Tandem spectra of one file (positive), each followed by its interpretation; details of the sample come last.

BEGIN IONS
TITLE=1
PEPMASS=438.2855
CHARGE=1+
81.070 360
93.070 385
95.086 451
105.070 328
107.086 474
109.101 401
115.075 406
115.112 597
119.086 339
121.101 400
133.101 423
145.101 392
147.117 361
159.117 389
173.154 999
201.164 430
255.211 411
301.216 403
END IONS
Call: Ion formula C24H40NO6+; adduct and structure open. (p = 0.99). RT 10.2 min.
Annotated peaks: 301.216: C20H29O2+; 255.211: C19H27+; 201.164: C15H21+; 173.154: C10H21O2+; 159.117: C12H15+; 147.117: C11H15+; 145.101: C11H13+; 133.101: C10H13+; 121.101: C9H13+; 119.086: C9H11+; 115.112: C7H15O+; 115.075: C6H11O2+; 109.101: C8H13+; 107.086: C8H11+; 105.070: C8H9+; 95.086: C7H11+; 93.070: C7H9+; 81.070: C6H9+

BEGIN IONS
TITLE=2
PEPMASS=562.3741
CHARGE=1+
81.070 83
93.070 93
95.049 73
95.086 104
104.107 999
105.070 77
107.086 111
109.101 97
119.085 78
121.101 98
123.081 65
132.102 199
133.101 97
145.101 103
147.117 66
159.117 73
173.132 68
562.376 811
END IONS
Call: Ion formula C32H52NO7+; adduct and structure open. (p = 1.00). RT 10.0 min.
Annotated peaks: 562.376: C32H52NO7+ precursor; 173.132: C13H17+; 159.117: C12H15+; 147.117: C11H15+; 145.101: C11H13+; 133.101: C10H13+; 132.102: C6H14NO2+; 123.081: C8H11O+; 121.101: C9H13+; 119.085: C9H11+; 109.101: C8H13+; 107.086: C8H11+; 105.070: C8H9+; 104.107: C5H14NO+; 95.086: C7H11+; 95.049: C6H7O+; 93.070: C7H9+; 81.070: C6H9+

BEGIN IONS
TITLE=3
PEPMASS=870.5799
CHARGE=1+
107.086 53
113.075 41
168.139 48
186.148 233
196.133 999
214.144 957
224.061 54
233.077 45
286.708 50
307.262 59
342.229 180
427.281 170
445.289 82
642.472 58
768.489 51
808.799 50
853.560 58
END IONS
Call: Likely formula C44H76N4O12 ([M+NH4]+, ion C44H80N5O12+). Class: Peptidomimetics. (p = 0.98). RT 11.1 min.
Annotated peaks: 642.472: C39H64NO6+; 445.289: C34H37+; 427.281: C22H39N2O6+; 342.229: C19H28N5O+; 233.077: C8H13N2O6+; 214.144: C11H20NO3+; 196.133: C11H18NO2+; 186.148: C10H20NO2+; 168.139: C10H18NO+; 107.086: C8H11+
Chance of each structure for C44H76N4O12 [M+NH4]+: Verticilide A1, CCCCCC1OC(=O)C(C)N(C)C(=O)C(CCCCC)OC(=O)C(C)N(C)C(=O)C(CCCCC)OC(=O)C(C)N(C)C(=O)C(CCCCC)OC(=O)C(C)N(C)C1=O, p=0.47; not listed, p=0.53

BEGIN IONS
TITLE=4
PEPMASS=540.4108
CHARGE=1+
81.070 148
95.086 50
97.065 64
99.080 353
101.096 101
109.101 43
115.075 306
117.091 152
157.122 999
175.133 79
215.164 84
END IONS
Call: Likely formula C27H54O9 ([M+NH4]+, ion C27H58NO9+). Class: Organooxygen compounds. (p = 0.95). RT 10.0 min.
Annotated peaks: 215.164: C12H23O3+; 175.133: C9H19O3+; 157.122: C9H17O2+; 117.091: C6H13O2+; 115.075: C6H11O2+; 109.101: C8H13+; 101.096: C6H13O+; 99.080: C6H11O+; 97.065: C6H9O+; 95.086: C7H11+; 81.070: C6H9+
Chance of each structure for C27H54O9 [M+NH4]+: C=CCOCC(C)OCC(C)OCC(C)OCC(C)OCC(C)OCC(C)OCC(C)OCC(C)O (in silico), p=0.20; not listed, p=0.80

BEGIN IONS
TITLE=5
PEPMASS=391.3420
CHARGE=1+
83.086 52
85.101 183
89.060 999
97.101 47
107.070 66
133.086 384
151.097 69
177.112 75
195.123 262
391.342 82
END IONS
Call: Ion formula C22H47O5+; adduct and structure open. Class: Organooxygen compounds. (p = 1.00). RT 11.4 min.
Annotated peaks: 391.342: C22H47O5+ precursor; 195.123: C8H19O5+; 151.097: C6H15O4+; 107.070: C4H11O3+; 97.101: C7H13+; 85.101: C6H13+; 83.086: C6H11+

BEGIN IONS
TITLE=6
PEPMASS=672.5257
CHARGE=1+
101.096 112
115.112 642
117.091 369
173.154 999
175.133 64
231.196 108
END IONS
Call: Likely formula C34H70O11 ([M+NH4]+, ion C34H74NO11+). Class: Organooxygen compounds. (p = 0.95). RT 10.9 min.
Annotated peaks: 231.196: C13H27O3+; 175.133: C9H19O3+; 173.154: C10H21O2+; 117.091: C6H13O2+; 115.112: C7H15O+; 101.096: C6H13O+
Chance of each structure for C34H70O11 [M+NH4]+: CCCCOC(C)COC(C)COC(C)COC(C)COC(C)COC(C)COC(C)COC(C)COC(C)COC(C)CO, p=0.15; CCCCOCC(C)OCC(C)OCC(C)OCC(C)OCC(C)OCC(C)OCC(C)OCC(C)OCC(C)OCC(C)O (in silico), p=0.12; not listed, p=0.73

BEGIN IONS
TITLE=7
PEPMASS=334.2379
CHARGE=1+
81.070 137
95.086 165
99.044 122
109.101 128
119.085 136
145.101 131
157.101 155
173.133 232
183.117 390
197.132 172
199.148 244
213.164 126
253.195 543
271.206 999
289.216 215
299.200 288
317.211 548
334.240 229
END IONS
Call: Ion formula C20H32NO3+; adduct and structure open. (p = 1.00). RT 10.2 min.
Annotated peaks: 334.240: C20H32NO3+ precursor; 317.211: C20H29O3+; 299.200: C20H27O2+; 289.216: C19H29O2+; 271.206: C19H27O+; 253.195: C19H25+; 213.164: C16H21+; 199.148: C15H19+; 183.117: C14H15+; 173.133: C13H17+; 157.101: C12H13+; 145.101: C11H13+; 119.085: C9H11+; 109.101: C8H13+; 99.044: C5H7O2+; 95.086: C7H11+; 81.070: C6H9+

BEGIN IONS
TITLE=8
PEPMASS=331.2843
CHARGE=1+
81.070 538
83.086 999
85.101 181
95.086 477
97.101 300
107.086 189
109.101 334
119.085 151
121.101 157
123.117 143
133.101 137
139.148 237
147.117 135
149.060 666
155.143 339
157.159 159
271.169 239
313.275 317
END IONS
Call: Likely formula C19H38O4 ([M+H]+, ion C19H39O4+). (p = 0.98). RT 10.5 min.
Annotated peaks: 157.159: C10H21O+; 155.143: C10H19O+; 147.117: C11H15+; 139.148: C10H19+; 133.101: C10H13+; 123.117: C9H15+; 121.101: C9H13+; 119.085: C9H11+; 109.101: C8H13+; 107.086: C8H11+; 97.101: C7H13+; 95.086: C7H11+; 85.101: C6H13+; 83.086: C6H11+; 81.070: C6H9+

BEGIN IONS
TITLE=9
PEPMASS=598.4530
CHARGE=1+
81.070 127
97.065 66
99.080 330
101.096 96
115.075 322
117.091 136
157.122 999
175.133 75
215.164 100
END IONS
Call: Likely formula C30H60O10 ([M+NH4]+, ion C30H64NO10+). Class: Organooxygen compounds. (p = 0.91). RT 10.3 min.
Annotated peaks: 215.164: C12H23O3+; 175.133: C9H19O3+; 157.122: C9H17O2+; 117.091: C6H13O2+; 115.075: C6H11O2+; 101.096: C6H13O+; 99.080: C6H11O+; 97.065: C6H9O+; 81.070: C6H9+
Chance of each structure for C30H60O10 [M+NH4]+: C=CCOCC(C)OCC(C)OCC(C)OCC(C)OCC(C)OCC(C)OCC(C)OCC(C)OCC(C)O (in silico), p=0.16; C=CCOC(C)COC(C)COC(C)COC(C)COC(C)COC(C)COC(C)COC(C)COC(C)CO (in silico), p=0.04; 1,5,9,13,17,21,25,29,33,37-decaoxacyclotetracontane, C1COCCCOCCCOCCCOCCCOCCCOCCCOCCCOCCCOCCCOC1, p=0.03; not listed, p=0.77

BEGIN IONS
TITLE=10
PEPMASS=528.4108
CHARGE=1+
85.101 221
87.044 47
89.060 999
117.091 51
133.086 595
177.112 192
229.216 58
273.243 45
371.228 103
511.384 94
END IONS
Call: Likely formula C26H54O9 ([M+NH4]+, ion C26H58NO9+). Class: Organooxygen compounds. (p = 1.00). RT 10.3 min.
Annotated peaks: 511.384: C26H55O9+; 371.228: C16H35O9+; 273.243: C16H33O3+; 229.216: C14H29O2+; 177.112: C8H17O4+; 133.086: C6H13O3+; 117.091: C6H13O2+; 89.060: C4H9O2+; 87.044: C4H7O2+; 85.101: C6H13+
Chance of each structure for C26H54O9 [M+NH4]+: CCCCCCCCCCOCCOCCOCCOCCOCCOCCOCCOCCO, p=0.46; CC(C)CCCCCCCOCCOCCOCCOCCOCCOCCOCCOCCO, p=0.05; not listed, p=0.49

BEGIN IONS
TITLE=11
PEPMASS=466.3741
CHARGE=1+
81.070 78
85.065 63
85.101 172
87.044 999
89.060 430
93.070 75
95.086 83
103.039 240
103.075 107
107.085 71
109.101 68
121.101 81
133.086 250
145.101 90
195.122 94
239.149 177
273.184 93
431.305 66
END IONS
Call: Likely formula C24H48O7 ([M+NH4]+, ion C24H52NO7+). (p = 0.96). RT 11.2 min.
Annotated peaks: 239.149: C10H23O6+; 195.122: C8H19O5+; 145.101: C11H13+; 121.101: C9H13+; 109.101: C8H13+; 107.085: C8H11+; 103.075: C5H11O2+; 103.039: C4H7O3+; 95.086: C7H11+; 93.070: C7H9+; 87.044: C4H7O2+; 85.101: C6H13+; 85.065: C5H9O+; 81.070: C6H9+
Chance of each structure for C24H48O7 [M+NH4]+: CCCCCCCCCCCCOCCOCCOCCOCCOCCC(=O)OC, p=0.10; CCCCCCCCCCCCOCCOCCOCCOCCOCCOC(C)=O, p=0.05; not listed, p=0.85

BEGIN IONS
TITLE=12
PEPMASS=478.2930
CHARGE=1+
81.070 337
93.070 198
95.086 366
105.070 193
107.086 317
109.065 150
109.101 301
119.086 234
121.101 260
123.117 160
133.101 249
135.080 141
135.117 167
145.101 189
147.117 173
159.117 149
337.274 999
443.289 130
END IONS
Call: [M+H]+ of LPE 18:2, C23H44NO7P (rule-based lipid annotation). RT 10.0 min.
Annotated peaks: 337.274: C21H37O3+; 159.117: C12H15+; 147.117: C11H15+; 145.101: C11H13+; 135.117: C10H15+; 135.080: C9H11O+; 133.101: C10H13+; 123.117: C9H15+; 121.101: C9H13+; 119.086: C9H11+; 109.101: C8H13+; 109.065: C7H9O+; 107.086: C8H11+; 105.070: C8H9+; 95.086: C7H11+; 93.070: C7H9+; 81.070: C6H9+

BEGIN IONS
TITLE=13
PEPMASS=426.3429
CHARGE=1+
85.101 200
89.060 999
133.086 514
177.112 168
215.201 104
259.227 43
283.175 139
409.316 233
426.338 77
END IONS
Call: Likely formula C21H44O7 ([M+NH4]+, ion C21H48NO7+). Class: Organooxygen compounds. (p = 0.98). RT 10.0 min.
Annotated peaks: 426.338: C21H48NO7+ precursor; 409.316: C21H45O7+; 283.175: C12H27O7+; 215.201: C13H27O2+; 177.112: C8H17O4+; 133.086: C6H13O3+; 89.060: C4H9O2+; 85.101: C6H13+
Chance of each structure for C21H44O7 [M+NH4]+: CCCCCCCCCOCCOCCOCCOCCOCCOCCO, p=0.49; not listed, p=0.51

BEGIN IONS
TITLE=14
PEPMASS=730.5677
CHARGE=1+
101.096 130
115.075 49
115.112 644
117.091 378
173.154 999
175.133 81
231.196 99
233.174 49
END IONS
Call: Likely formula C37H76O12 ([M+NH4]+, ion C37H80NO12+). Class: Organooxygen compounds. (p = 0.91). RT 11.1 min.
Annotated peaks: 233.174: C12H25O4+; 231.196: C13H27O3+; 175.133: C9H19O3+; 173.154: C10H21O2+; 117.091: C6H13O2+; 115.112: C7H15O+; 115.075: C6H11O2+; 101.096: C6H13O+
Chance of each structure for C37H76O12 [M+NH4]+: CCCCOCC(C)OCC(C)OCC(C)OCC(C)OCC(C)OCC(C)OCC(C)OCC(C)OCC(C)OCC(C)OCC(C)O, p=0.38; CCCCOC(C)COC(C)COC(C)COC(C)COC(C)COC(C)COC(C)COC(C)COC(C)COC(C)COC(C)CO, p=0.13; CCCCOCCCOCCCOCCCOCCCOCCCOCCCOCCCOCCCOCCCOCCCOCCCO, p=0.03; not listed, p=0.46

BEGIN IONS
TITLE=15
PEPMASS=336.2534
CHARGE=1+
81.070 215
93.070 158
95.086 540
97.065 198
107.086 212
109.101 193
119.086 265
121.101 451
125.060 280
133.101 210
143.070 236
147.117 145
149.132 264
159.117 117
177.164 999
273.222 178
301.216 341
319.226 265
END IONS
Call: Ion formula C20H34NO3+; adduct and structure open. (p = 1.00). RT 10.6 min.
Annotated peaks: 319.226: C20H31O3+; 301.216: C20H29O2+; 273.222: C19H29O+; 177.164: C13H21+; 159.117: C12H15+; 149.132: C11H17+; 147.117: C11H15+; 143.070: C7H11O3+; 133.101: C10H13+; 125.060: C7H9O2+; 121.101: C9H13+; 119.086: C9H11+; 109.101: C8H13+; 107.086: C8H11+; 97.065: C6H9O+; 95.086: C7H11+; 93.070: C7H9+; 81.070: C6H9+

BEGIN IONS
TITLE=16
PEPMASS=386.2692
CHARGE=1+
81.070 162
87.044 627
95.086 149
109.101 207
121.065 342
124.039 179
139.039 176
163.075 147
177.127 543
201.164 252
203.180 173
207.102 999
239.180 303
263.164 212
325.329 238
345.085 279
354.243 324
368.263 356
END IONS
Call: Ion formula probably C24H36NO3+. (p = 0.59). RT 10.9 min.
Annotated peaks: 354.243: C23H32NO2+; 263.164: C16H23O3+; 239.180: C18H23+; 207.102: C12H15O3+; 203.180: C15H23+; 201.164: C15H21+; 177.127: C12H17O+; 163.075: C10H11O2+; 139.039: C7H7O3+; 124.039: C6H6NO2+; 121.065: C8H9O+; 109.101: C8H13+; 95.086: C7H11+; 87.044: C4H7O2+; 81.070: C6H9+

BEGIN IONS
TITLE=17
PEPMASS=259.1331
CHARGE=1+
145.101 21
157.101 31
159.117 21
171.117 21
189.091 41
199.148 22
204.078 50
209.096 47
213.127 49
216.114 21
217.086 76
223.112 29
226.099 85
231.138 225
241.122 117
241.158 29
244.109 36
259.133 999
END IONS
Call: Ion formula C16H19O3+; adduct and structure open. (p = 1.00). RT 10.2 min.
Annotated peaks: 259.133: C16H19O3+ precursor; 244.109: C15H16O3+•; 241.122: C16H17O2+; 231.138: C15H19O2+; 226.099: C15H14O2+•; 223.112: C16H15O+; 217.086: C13H13O3+; 213.127: C15H17O+; 209.096: C15H13O+; 204.078: C12H12O3+•; 189.091: C12H13O2+; 171.117: C13H15+; 159.117: C12H15+; 157.101: C12H13+; 145.101: C11H13+

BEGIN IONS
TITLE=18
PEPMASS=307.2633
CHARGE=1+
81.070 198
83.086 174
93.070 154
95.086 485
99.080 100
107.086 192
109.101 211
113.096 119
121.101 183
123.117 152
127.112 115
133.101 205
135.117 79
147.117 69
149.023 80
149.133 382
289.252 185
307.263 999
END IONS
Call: Likely formula C20H34O2 ([M+H]+, ion C20H35O2+). (p = 0.84). RT 10.9 min.
Annotated peaks: 307.263: C20H35O2+ precursor; 289.252: C20H33O+; 149.133: C11H17+; 147.117: C11H15+; 135.117: C10H15+; 133.101: C10H13+; 127.112: C8H15O+; 123.117: C9H15+; 121.101: C9H13+; 113.096: C7H13O+; 109.101: C8H13+; 107.086: C8H11+; 99.080: C6H11O+; 95.086: C7H11+; 93.070: C7H9+; 83.086: C6H11+; 81.070: C6H9+

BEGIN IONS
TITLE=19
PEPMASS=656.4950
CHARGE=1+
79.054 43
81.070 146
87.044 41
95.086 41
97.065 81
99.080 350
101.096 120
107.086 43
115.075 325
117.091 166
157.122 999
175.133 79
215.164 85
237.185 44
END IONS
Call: Likely formula C33H66O11 ([M+NH4]+, ion C33H70NO11+). (p = 0.93). RT 10.5 min.
Annotated peaks: 237.185: C15H25O2+; 215.164: C12H23O3+; 175.133: C9H19O3+; 157.122: C9H17O2+; 117.091: C6H13O2+; 115.075: C6H11O2+; 107.086: C8H11+; 101.096: C6H13O+; 99.080: C6H11O+; 97.065: C6H9O+; 95.086: C7H11+; 87.044: C4H7O2+; 81.070: C6H9+; 79.054: C6H7+
Chance of each structure for C33H66O11 [M+NH4]+: C=CCOCC(C)OCC(C)OCC(C)OCC(C)OCC(C)OCC(C)OCC(C)OCC(C)OCC(C)OCC(C)O (in silico), p=0.07; C=CCOC(C)COC(C)COC(C)COC(C)COC(C)COC(C)COC(C)COC(C)COC(C)COC(C)CO (in silico), p=0.04; not listed, p=0.89

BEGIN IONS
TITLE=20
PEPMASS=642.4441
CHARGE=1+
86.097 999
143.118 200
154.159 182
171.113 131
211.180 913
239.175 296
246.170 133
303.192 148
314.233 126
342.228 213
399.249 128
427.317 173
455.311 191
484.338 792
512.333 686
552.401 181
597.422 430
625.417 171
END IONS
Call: Likely formula C32H56N4O8 ([M+NH4]+, ion C32H60N5O8+). Class: Peptidomimetics. (p = 0.99). RT 10.8 min.
Annotated peaks: 625.417: C32H57N4O8+; 597.422: C31H57N4O7+; 552.401: C30H54N3O6+; 512.333: C26H46N3O7+; 484.338: C25H46N3O6+; 455.311: C24H43N2O6+; 427.317: C23H43N2O5+; 399.249: C20H35N2O6+; 342.228: C18H32NO5+; 314.233: C17H32NO4+; 303.192: C14H27N2O5+; 246.170: C12H24NO4+; 239.175: C13H23N2O2+; 211.180: C12H23N2O+; 171.113: C8H15N2O2+; 154.159: C10H20N+; 143.118: C7H15N2O+; 86.097: C5H12N+

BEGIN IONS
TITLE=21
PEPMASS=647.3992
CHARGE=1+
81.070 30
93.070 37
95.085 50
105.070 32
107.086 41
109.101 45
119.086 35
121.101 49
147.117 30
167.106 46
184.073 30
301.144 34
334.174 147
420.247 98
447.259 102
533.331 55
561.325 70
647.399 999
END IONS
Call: Likely formula C32H56N4O8 ([M+Na]+, ion C32H56N4NaO8+). Class: Peptidomimetics. This ion alone may not settle the call. (p = 0.93). RT 10.8 min.
Annotated peaks: 647.399: C32H56N4NaO8+ precursor; 561.325: C27H46N4NaO7+; 533.331: C26H46N4NaO6+; 420.247: C20H35N3NaO5+; 334.174: C15H25N3NaO4+; 184.073: C10H11NNaO+; 167.106: C10H15O2+; 147.117: C11H15+; 121.101: C9H13+; 119.086: C9H11+; 109.101: C8H13+; 107.086: C8H11+; 105.070: C8H9+; 95.085: C7H11+; 93.070: C7H9+; 81.070: C6H9+

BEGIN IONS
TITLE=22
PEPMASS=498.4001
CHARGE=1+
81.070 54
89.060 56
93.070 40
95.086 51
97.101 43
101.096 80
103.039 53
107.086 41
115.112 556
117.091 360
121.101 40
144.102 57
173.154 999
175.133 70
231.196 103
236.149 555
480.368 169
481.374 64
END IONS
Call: Ion formula C25H56NO8+; adduct and structure open. Class: Organooxygen compounds. (p = 0.96). RT 10.3 min.
Annotated peaks: 236.149: C10H22NO5+; 231.196: C13H27O3+; 175.133: C9H19O3+; 173.154: C10H21O2+; 121.101: C9H13+; 117.091: C6H13O2+; 115.112: C7H15O+; 107.086: C8H11+; 103.039: C4H7O3+; 101.096: C6H13O+; 97.101: C7H13+; 95.086: C7H11+; 93.070: C7H9+; 89.060: C4H9O2+; 81.070: C6H9+

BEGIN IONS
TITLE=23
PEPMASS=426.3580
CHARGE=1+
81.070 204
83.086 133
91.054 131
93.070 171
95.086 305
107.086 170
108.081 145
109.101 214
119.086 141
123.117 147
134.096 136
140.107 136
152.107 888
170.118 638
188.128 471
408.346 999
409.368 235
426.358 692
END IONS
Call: Ion formula C25H48NO4+; adduct and structure open. (p = 0.99). RT 11.3 min.
Annotated peaks: 426.358: C25H48NO4+ precursor; 408.346: C25H46NO3+; 188.128: C9H18NO3+; 170.118: C9H16NO2+; 152.107: C9H14NO+; 140.107: C8H14NO+; 134.096: C9H12N+; 123.117: C9H15+; 119.086: C9H11+; 109.101: C8H13+; 108.081: C7H10N+; 107.086: C8H11+; 95.086: C7H11+; 93.070: C7H9+; 91.054: C7H7+; 83.086: C6H11+; 81.070: C6H9+

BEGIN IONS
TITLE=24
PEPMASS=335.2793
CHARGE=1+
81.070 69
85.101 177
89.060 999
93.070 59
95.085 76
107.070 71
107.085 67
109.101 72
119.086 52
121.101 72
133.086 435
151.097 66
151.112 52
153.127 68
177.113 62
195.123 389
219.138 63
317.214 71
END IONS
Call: Likely formula C18H38O5 ([M+H]+, ion C18H39O5+). Class: Organooxygen compounds. (p = 0.95). RT 10.4 min.
Annotated peaks: 195.123: C8H19O5+; 153.127: C10H17O+; 151.112: C10H15O+; 151.097: C6H15O4+; 121.101: C9H13+; 119.086: C9H11+; 109.101: C8H13+; 107.085: C8H11+; 107.070: C4H11O3+; 95.085: C7H11+; 93.070: C7H9+; 85.101: C6H13+; 81.070: C6H9+
Chance of each structure for C18H38O5 [M+H]+: 2-[2-[2-(2-decoxyethoxy)ethoxy]ethoxy]ethanol, CCCCCCCCCCOCCOCCOCCOCCO, p=0.30; 2-[2-[2-[2-(3-methylnonoxy)ethoxy]ethoxy]ethoxy]ethanol, CCCCCCC(C)CCOCCOCCOCCOCCO, p=0.07; 2-[2-[2-[2-(8-methylnonoxy)ethoxy]ethoxy]ethoxy]ethanol, CC(C)CCCCCCCOCCOCCOCCOCCO, p=0.06; 2-[2-[2-[2-(7-methylnonoxy)ethoxy]ethoxy]ethoxy]ethanol, CCC(C)CCCCCCOCCOCCOCCOCCO, p=0.03; not listed, p=0.54

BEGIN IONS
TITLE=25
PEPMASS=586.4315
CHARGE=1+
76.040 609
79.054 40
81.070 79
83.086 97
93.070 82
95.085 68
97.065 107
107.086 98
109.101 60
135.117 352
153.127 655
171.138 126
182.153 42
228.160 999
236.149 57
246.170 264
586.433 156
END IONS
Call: Likely formula C32H59NO8 ([M+H]+, ion C32H60NO8+). Class: Carboxylic acids and derivatives. (p = 0.94). RT 11.4 min.
Annotated peaks: 586.433: C32H60NO8+ precursor; 246.170: C12H24NO4+; 236.149: C10H22NO5+; 228.160: C12H22NO3+; 182.153: C11H20NO+; 171.138: C10H19O2+; 153.127: C10H17O+; 135.117: C10H15+; 109.101: C8H13+; 107.086: C8H11+; 97.065: C6H9O+; 95.085: C7H11+; 93.070: C7H9+; 83.086: C6H11+; 81.070: C6H9+; 79.054: C6H7+; 76.040: C2H6NO2+

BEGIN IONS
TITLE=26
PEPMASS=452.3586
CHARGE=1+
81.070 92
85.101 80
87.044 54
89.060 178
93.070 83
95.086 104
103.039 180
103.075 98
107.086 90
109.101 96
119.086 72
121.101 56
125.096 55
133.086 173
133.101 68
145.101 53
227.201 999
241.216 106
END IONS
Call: Likely formula C23H46O7 ([M+NH4]+, ion C23H50NO7+). (p = 0.99). RT 10.8 min.
Annotated peaks: 241.216: C15H29O2+; 227.201: C14H27O2+; 145.101: C11H13+; 133.101: C10H13+; 133.086: C6H13O3+; 125.096: C8H13O+; 121.101: C9H13+; 119.086: C9H11+; 109.101: C8H13+; 107.086: C8H11+; 103.075: C5H11O2+; 103.039: C4H7O3+; 95.086: C7H11+; 93.070: C7H9+; 89.060: C4H9O2+; 87.044: C4H7O2+; 85.101: C6H13+; 81.070: C6H9+

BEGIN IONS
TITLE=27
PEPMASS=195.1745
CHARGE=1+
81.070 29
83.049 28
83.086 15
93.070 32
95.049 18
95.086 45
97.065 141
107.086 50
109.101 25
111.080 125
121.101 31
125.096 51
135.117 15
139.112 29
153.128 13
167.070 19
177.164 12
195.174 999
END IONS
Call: Ion formula C13H23O+; adduct and structure open. (p = 1.00). RT 10.4 min.
Annotated peaks: 195.174: C13H23O+ precursor; 177.164: C13H21+; 153.128: C10H17O+; 139.112: C9H15O+; 135.117: C10H15+; 125.096: C8H13O+; 121.101: C9H13+; 111.080: C7H11O+; 109.101: C8H13+; 107.086: C8H11+; 97.065: C6H9O+; 95.086: C7H11+; 95.049: C6H7O+; 93.070: C7H9+; 83.086: C6H11+; 83.049: C5H7O+; 81.070: C6H9+

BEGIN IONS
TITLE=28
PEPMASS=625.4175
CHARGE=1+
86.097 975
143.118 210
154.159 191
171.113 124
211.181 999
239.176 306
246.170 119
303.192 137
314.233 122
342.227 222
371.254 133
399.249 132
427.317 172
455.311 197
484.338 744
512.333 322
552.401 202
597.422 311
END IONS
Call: Ion formula C32H57N4O8+; adduct and structure open. Class: Peptidomimetics. (p = 1.00). RT 10.8 min.
Annotated peaks: 597.422: C31H57N4O7+; 552.401: C30H54N3O6+; 512.333: C26H46N3O7+; 484.338: C25H46N3O6+; 455.311: C24H43N2O6+; 427.317: C23H43N2O5+; 399.249: C20H35N2O6+; 371.254: C19H35N2O5+; 342.227: C18H32NO5+; 314.233: C17H32NO4+; 303.192: C14H27N2O5+; 246.170: C12H24NO4+; 239.176: C13H23N2O2+; 211.181: C12H23N2O+; 171.113: C8H15N2O2+; 154.159: C10H20N+; 143.118: C7H15N2O+; 86.097: C5H12N+

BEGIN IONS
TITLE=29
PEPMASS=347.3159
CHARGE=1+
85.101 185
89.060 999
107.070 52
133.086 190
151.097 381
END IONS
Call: Ion formula C20H43O4+; adduct and structure open. Class: Organooxygen compounds. (p = 1.00). RT 11.4 min.
Annotated peaks: 151.097: C6H15O4+; 107.070: C4H11O3+; 85.101: C6H13+

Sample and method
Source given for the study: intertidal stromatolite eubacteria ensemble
Mass spectrometer: Q Exactive
Preparation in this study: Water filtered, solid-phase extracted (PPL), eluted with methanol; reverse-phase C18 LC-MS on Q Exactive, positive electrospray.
Site: S2
Setting: stromatolite barrage pool
Method: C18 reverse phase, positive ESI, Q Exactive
Material: pool water (dissolved organic matter)
Data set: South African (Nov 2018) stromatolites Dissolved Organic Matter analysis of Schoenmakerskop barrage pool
